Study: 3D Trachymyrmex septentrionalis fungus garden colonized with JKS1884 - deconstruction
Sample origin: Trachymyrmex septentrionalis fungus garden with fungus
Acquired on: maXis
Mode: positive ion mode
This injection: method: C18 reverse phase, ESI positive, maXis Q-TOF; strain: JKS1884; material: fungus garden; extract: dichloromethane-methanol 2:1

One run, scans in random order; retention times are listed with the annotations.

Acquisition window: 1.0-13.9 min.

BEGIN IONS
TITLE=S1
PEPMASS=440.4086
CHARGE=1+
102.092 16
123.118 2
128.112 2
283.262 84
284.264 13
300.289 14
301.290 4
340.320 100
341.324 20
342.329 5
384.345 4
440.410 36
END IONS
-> Likely formula C27H53NO3 ([M+H]+, ion C27H54NO3+). Likely class: Fatty Acyls. Confidence 0.97. RT 6.7 min.
Fragment ions: 440.410 C27H54NO3+ precursor; 384.345 C23H46NO3+ (loss of C4H8); 340.320 C21H42NO2+; 300.289 C18H38NO2+; 283.262 C18H35O2+; 102.092 C5H12NO+
Structure candidates for C27H53NO3 [M+H]+, most likely first: 21% CCCCCCCCCCCCCCCC(=O)OCCN1C(C)(C)CC(O)CC1(C)C (in silico); 79% other

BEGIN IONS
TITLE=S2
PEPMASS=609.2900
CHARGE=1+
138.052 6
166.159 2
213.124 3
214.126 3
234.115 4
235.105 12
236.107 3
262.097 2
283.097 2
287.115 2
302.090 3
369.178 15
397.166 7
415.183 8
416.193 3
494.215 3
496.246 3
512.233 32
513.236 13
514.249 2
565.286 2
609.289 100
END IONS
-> Likely formula C30H42N4O8 ([M+Na]+, ion C30H42N4NaO8+). Confidence 0.90. RT 4.0 min.
Fragment ions: 609.289 C30H42N4NaO8+ precursor; 514.249 C25H37N3NaO7+ (loss of C5H5NO); 512.233 C25H35N3NaO7+ (loss of C5H7NO); 416.193 C23H27N3NaO3+; 397.166 C15H26N4NaO7+; 302.090 C16H13N3NaO2+; 262.097 C16H12N3O+; 235.105 C10H16N2NaO3+; 234.115 C16H14N2+•; 166.159 C11H20N+; 138.052 C5H9NNaO2+

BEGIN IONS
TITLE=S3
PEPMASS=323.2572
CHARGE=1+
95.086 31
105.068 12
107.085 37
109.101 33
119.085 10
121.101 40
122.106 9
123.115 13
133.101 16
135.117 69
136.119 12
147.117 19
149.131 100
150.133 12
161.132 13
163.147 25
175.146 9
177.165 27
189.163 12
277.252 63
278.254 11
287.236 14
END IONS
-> Level 3: C20H34O3 | [M+H]+ | Imbricatolic Acid or isomer | C=C1CCC2C(C)(C(=O)O)CCCC2(C)C1CCC(C)CCO. RT 5.7 min.
Fragment ions: 287.236 C20H31O+ (loss of 2 H2O); 277.252 C19H33O+ (loss of CH2O2); 189.163 C14H21+; 163.147 C12H19+; 161.132 C12H17+; 149.131 C11H17+; 147.117 C11H15+; 135.117 C10H15+; 133.101 C10H13+; 121.101 C9H13+; 119.085 C9H11+; 109.101 C8H13+; 107.085 C8H11+; 95.086 C7H11+

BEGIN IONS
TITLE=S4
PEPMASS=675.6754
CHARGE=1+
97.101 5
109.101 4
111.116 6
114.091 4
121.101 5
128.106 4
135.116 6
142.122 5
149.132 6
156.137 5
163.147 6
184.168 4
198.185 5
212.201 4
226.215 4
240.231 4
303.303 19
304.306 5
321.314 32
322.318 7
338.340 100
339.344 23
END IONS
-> Ion formula C44H87N2O2+; adduct and structure open. Likely class: Fatty Acyls. Confidence 0.99. RT 8.4 min.
Fragment ions: 338.340 C22H44NO+; 321.314 C22H41O+; 303.303 C22H39+; 240.231 C15H30NO+; 226.215 C14H28NO+; 212.201 C13H26NO+; 198.185 C12H24NO+; 163.147 C12H19+; 156.137 C9H18NO+; 149.132 C11H17+; 142.122 C8H16NO+; 135.116 C10H15+; 121.101 C9H13+; 114.091 C6H12NO+; 111.116 C8H15+; 109.101 C8H13+; 97.101 C7H13+

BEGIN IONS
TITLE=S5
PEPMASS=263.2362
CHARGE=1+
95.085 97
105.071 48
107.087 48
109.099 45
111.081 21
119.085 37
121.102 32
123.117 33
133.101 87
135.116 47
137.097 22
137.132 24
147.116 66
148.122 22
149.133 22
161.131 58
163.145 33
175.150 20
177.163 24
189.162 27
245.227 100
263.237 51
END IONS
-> Ion formula C18H31O+; adduct and structure open. Confidence 1.00. RT 7.4 min.
Fragment ions: 263.237 C18H31O+ precursor; 245.227 C18H29+ (loss of H2O); 177.163 C13H21+ (loss of C5H10O); 149.133 C11H17+; 147.116 C11H15+; 137.132 C10H17+; 135.116 C10H15+; 133.101 C10H13+; 123.117 C9H15+; 119.085 C9H11+; 95.085 C7H11+

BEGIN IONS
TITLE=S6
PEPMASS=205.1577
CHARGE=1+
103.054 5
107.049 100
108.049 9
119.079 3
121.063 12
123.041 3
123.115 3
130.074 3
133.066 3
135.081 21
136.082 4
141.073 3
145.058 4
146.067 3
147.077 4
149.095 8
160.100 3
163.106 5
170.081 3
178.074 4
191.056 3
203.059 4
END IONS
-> Ion formula C14H21O+; adduct and structure open. Confidence 0.97. RT 5.6 min.
Fragment ions: 135.081 C9H11O+ (loss of C5H10); 107.049 C7H7O+ (loss of C7H14); 103.054 C8H7+

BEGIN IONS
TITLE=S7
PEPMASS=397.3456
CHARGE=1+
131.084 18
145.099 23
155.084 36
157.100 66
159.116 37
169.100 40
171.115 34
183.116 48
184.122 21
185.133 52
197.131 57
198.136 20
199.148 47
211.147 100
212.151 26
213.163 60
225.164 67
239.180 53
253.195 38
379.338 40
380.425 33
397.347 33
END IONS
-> Ion formula C28H45O+; adduct and structure open. Confidence 1.00. RT 8.3 min.
Fragment ions: 397.347 C28H45O+ precursor; 253.195 C19H25+; 239.180 C18H23+; 225.164 C17H21+; 213.163 C16H21+; 211.147 C16H19+; 199.148 C15H19+; 197.131 C15H17+; 183.116 C14H15+; 169.100 C13H13+; 159.116 C12H15+

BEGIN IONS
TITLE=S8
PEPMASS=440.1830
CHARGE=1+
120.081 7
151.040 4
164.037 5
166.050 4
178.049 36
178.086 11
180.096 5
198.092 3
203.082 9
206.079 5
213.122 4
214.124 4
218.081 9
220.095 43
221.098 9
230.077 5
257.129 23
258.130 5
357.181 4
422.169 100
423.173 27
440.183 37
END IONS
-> Ion formula C23H26N3O6+; adduct and structure open. Confidence 0.97. RT 2.7 min.
Fragment ions: 422.169 C23H24N3O5+ (loss of H2O); 257.129 C15H17N2O2+; 230.077 C8H12N3O5+; 218.081 C12H12NO3+; 203.082 C11H11N2O2+; 178.086 C10H12NO2+; 178.049 C9H8NO3+; 166.050 C8H8NO3+; 120.081 C8H10N+

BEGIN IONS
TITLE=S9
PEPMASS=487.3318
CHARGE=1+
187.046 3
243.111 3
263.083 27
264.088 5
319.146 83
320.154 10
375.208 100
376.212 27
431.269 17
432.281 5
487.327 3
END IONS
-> Likely formula C30H47O3P ([M+H]+, ion C30H48O3P+). Likely class: Benzene and substituted derivatives. Confidence 0.95. RT 8.6 min.
Fragment ions: 487.327 C30H48O3P+ precursor; 431.269 C26H40O3P+ (loss of C4H8); 375.208 C22H32O3P+; 319.146 C18H24O3P+; 263.083 C14H16O3P+
Structure candidates for C30H47O3P [M+H]+, most likely first: 8% CCP(=O)(Oc1ccc(C(C)(C)C)cc1C(C)(C)C)Oc1ccc(C(C)(C)C)cc1C(C)(C)C (in silico); 6% bis(2,4-ditert-butyl-6-methylphenyl) hydrogen phosphite, Cc1cc(C(C)(C)C)cc(C(C)(C)C)c1OP(O)Oc1c(C)cc(C(C)(C)C)cc1C(C)(C)C; 4% bis(2,4-ditert-butylphenyl) ethyl phosphite, CCOP(Oc1ccc(C(C)(C)C)cc1C(C)(C)C)Oc1ccc(C(C)(C)C)cc1C(C)(C)C; 4% bis(2,6-ditert-butyl-4-methylphenyl) hydrogen phosphite, Cc1cc(C(C)(C)C)c(OP(O)Oc2c(C(C)(C)C)cc(C)cc2C(C)(C)C)c(C(C)(C)C)c1; 78% other

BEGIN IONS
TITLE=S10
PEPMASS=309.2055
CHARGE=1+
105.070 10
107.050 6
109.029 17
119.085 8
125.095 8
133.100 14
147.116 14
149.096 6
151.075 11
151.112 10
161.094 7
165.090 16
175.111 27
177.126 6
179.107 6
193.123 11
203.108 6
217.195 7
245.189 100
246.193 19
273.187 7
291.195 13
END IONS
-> Ion formula C18H29O4+; adduct and structure open. Confidence 1.00. RT 5.4 min.
Fragment ions: 291.195 C18H27O3+ (loss of H2O); 245.189 C17H25O+ (loss of CH2O2 + H2O); 217.195 C16H25+ (loss of C2H4O4); 193.123 C12H17O2+; 179.107 C11H15O2+; 175.111 C12H15O+; 165.090 C10H13O2+; 151.112 C10H15O+; 151.075 C9H11O2+; 149.096 C10H13O+; 147.116 C11H15+; 133.100 C10H13+; 125.095 C8H13O+; 119.085 C9H11+; 109.029 C6H5O2+; 107.050 C7H7O+; 105.070 C8H9+

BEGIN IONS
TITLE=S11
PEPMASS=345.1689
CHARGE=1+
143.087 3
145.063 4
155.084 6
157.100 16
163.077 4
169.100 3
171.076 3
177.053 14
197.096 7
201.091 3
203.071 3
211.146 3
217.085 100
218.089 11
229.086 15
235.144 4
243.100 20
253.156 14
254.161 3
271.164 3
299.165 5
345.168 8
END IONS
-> Likely formula C20H24O5 ([M+H]+, ion C20H25O5+). Likely class: Prenol lipids. Confidence 0.97. RT 4.5 min.
Fragment ions: 345.168 C20H25O5+ precursor; 299.165 C19H23O3+ (loss of CH2O2); 243.100 C15H15O3+; 229.086 C14H13O3+; 217.085 C13H13O3+; 197.096 C14H13O+; 177.053 C10H9O3+; 157.100 C12H13+
Structure candidates for C20H24O5 [M+H]+, most likely first: 19% CC(C(=O)O)c1ccc2c(c1)C(=O)CC1C(C)(C(=O)O)CCCC21C (in silico); 5% CC1(C(=O)O)CCCC2(C)C3=C(CCC12)C(=O)C1=C(CC3)C(=O)OC1; 76% other

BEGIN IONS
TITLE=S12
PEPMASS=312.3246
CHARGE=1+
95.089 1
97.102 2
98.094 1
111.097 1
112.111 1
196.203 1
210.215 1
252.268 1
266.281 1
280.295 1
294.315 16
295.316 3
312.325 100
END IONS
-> Likely formula C20H41NO ([M+H]+, ion C20H42NO+). Confidence 0.90. RT 9.0 min.
Fragment ions: 312.325 C20H42NO+ precursor; 294.315 C20H40N+ (loss of H2O); 252.268 C17H34N+ (loss of C3H8O); 97.102 C7H13+

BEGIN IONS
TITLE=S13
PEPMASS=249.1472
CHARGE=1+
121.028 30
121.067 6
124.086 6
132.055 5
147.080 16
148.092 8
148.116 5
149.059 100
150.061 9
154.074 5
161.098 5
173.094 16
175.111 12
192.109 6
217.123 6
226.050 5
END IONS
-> Ion formula C15H21O3+; adduct and structure open. Confidence 0.94. RT 5.5 min.
Fragment ions: 175.111 C12H15O+ (loss of C3H6O2); 149.059 C9H9O2+; 147.080 C10H11O+; 121.028 C7H5O2+

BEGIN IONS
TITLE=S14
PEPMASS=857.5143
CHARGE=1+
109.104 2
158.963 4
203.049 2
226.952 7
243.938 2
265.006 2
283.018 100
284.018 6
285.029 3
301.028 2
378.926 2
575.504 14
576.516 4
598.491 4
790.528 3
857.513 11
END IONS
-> Likely formula C43H79O13P ([M+Na]+, ion C43H79NaO13P+). Likely class: Glycerophospholipids. Confidence 0.94. RT 12.2 min.
Fragment ions: 857.513 C43H79NaO13P+ precursor; 575.504 C37H67O4+; 283.018 C6H13NaO9P+

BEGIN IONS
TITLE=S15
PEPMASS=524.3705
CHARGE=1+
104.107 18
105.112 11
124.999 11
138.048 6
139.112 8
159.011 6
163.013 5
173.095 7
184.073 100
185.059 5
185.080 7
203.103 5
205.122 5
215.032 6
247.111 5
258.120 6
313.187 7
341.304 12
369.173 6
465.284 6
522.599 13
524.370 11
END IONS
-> Lipid: LPC 18:0 (C26H54NO7P, [M+H]+). Branching and the place of the chain on the backbone are not determined. RT 6.6 min.
Fragment ions: 524.370 C26H55NO7P+ precursor; 341.304 C21H41O3+; 205.122 C13H17O2+; 185.080 C9H13O4+; 185.059 C12H9O2+; 184.073 C5H15NO4P+; 173.095 C12H13O+; 139.112 C9H15O+; 124.999 C2H6O4P+; 104.107 C5H14NO+

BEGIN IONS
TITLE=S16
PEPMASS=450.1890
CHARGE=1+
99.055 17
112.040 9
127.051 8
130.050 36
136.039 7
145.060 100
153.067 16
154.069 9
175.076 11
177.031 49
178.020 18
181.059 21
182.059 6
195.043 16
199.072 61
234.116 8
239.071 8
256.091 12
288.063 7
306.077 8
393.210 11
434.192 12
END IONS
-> Likely formula C18H31N3O8S ([M+H]+, ion C18H32N3O8S+). Likely class: Carboxylic acids and derivatives. Confidence 0.96. RT 2.9 min.
Fragment ions: 288.063 C10H14N3O5S+; 256.091 C10H14N3O5+; 234.116 C10H20NO3S+; 178.020 C8H6N2OS+•; 145.060 C5H9N2O3+; 136.039 C7H6NO2+; 130.050 C5H8NO3+; 112.040 C5H6NO2+; 99.055 C4H7N2O+

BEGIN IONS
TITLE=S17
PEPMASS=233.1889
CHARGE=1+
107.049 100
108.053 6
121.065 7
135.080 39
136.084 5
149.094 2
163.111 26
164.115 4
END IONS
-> Ion formula C16H25O+; adduct and structure open. Confidence 1.00. RT 6.3 min.
Fragment ions: 163.111 C11H15O+ (loss of C5H10); 135.080 C9H11O+ (loss of C7H14); 121.065 C8H9O+; 107.049 C7H7O+

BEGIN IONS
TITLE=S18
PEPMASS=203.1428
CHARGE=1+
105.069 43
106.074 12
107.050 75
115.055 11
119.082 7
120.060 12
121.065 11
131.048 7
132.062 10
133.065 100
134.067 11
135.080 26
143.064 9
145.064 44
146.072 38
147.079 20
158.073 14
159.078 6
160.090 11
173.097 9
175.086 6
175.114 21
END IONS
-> Ion formula C14H19O+; adduct and structure open. May be an in-source fragment. Confidence 0.91. RT 6.2 min.
Fragment ions: 147.079 C10H11O+ (loss of C4H8); 146.072 C10H10O+•; 145.064 C10H9O+ (loss of C4H10); 135.080 C9H11O+ (loss of C5H8); 133.065 C9H9O+ (loss of C5H10); 131.048 C9H7O+ (loss of C5H12); 121.065 C8H9O+ (loss of C6H10); 115.055 C9H7+ (loss of C5H12O); 107.050 C7H7O+ (loss of C7H12); 105.069 C8H9+ (loss of C6H10O)

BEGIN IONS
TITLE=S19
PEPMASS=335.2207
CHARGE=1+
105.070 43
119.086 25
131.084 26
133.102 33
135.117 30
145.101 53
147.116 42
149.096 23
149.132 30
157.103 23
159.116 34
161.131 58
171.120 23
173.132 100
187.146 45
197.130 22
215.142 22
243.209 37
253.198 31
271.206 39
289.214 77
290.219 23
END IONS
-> Likely formula C20H30O4 ([M+H]+, ion C20H31O4+). Confidence 0.85. RT 4.3 min.
Fragment ions: 289.214 C19H29O2+ (loss of CH2O2); 271.206 C19H27O+ (loss of CH2O2 + H2O); 243.209 C18H27+ (loss of C2H4O4); 215.142 C15H19O+; 173.132 C13H17+; 161.131 C12H17+; 159.116 C12H15+; 149.132 C11H17+; 149.096 C10H13O+; 147.116 C11H15+; 145.101 C11H13+; 135.117 C10H15+; 133.102 C10H13+; 119.086 C9H11+; 105.070 C8H9+
Structure candidates for C20H30O4 [M+H]+, most likely first: 20% C=CC1(C)CC(O)C2(CCC3C(C)(C(=O)O)CCCC3(C)C2=O)C1; 11% Agathic acid, C=C1CCC2C(C)(C(=O)O)CCCC2(C)C1CCC(C)=CC(=O)O; 69% other

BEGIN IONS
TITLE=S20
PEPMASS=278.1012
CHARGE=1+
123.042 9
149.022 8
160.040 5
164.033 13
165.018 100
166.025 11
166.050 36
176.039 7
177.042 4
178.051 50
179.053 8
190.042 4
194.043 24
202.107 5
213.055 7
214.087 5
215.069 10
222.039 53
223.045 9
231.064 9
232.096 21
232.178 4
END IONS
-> Ion formula C14H16NO5+; adduct and structure open. Confidence 0.99. RT 3.7 min.
Fragment ions: 232.096 C13H14NO3+ (loss of CH2O2); 231.064 C13H11O4+ (loss of CH5NO); 222.039 C10H8NO5+ (loss of C4H8); 215.069 C13H11O3+ (loss of CH5NO2); 213.055 C13H9O3+ (loss of CH7NO2); 166.050 C8H8NO3+; 166.025 C8H6O4+•; 165.018 C8H5O4+; 164.033 C8H6NO3+

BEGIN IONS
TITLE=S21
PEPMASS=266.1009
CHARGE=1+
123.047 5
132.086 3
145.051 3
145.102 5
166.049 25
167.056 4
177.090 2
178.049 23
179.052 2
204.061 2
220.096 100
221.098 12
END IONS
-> Likely formula C13H15NO5 ([M+H]+, ion C13H16NO5+). Likely class: Carboxylic acids and derivatives. Confidence 0.97. RT 3.1 min.
Fragment ions: 220.096 C12H14NO3+ (loss of CH2O2); 178.049 C9H8NO3+ (loss of C4H8O2); 166.049 C8H8NO3+
Structure candidates for C13H15NO5 [M+H]+, most likely first: 13% CC(C)C(C(=O)O)N1Cc2c(O)cc(O)cc2C1=O (in silico); 5% Meyeroguilline A, O=C(O)CCCCN1Cc2c(O)cc(O)cc2C1=O; 4% CCCC(C(=O)O)N1Cc2c(O)cc(O)cc2C1=O (in silico); 78% other

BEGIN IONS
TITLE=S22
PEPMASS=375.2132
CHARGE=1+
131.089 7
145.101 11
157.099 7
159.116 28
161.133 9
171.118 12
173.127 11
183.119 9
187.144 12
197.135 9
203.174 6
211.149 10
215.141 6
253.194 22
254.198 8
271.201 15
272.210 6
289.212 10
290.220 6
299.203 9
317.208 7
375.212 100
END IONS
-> Ion formula C20H32NaO5+; adduct and structure open. Confidence 0.97. RT 4.5 min.
Fragment ions: 375.212 C20H32NaO5+ precursor; 317.208 C18H30NaO3+ (loss of C2H2O2); 289.212 C17H30NaO2+ (loss of C3H2O3); 253.194 C19H25+; 215.141 C13H20NaO+; 161.133 C12H17+; 159.116 C12H15+; 145.101 C11H13+
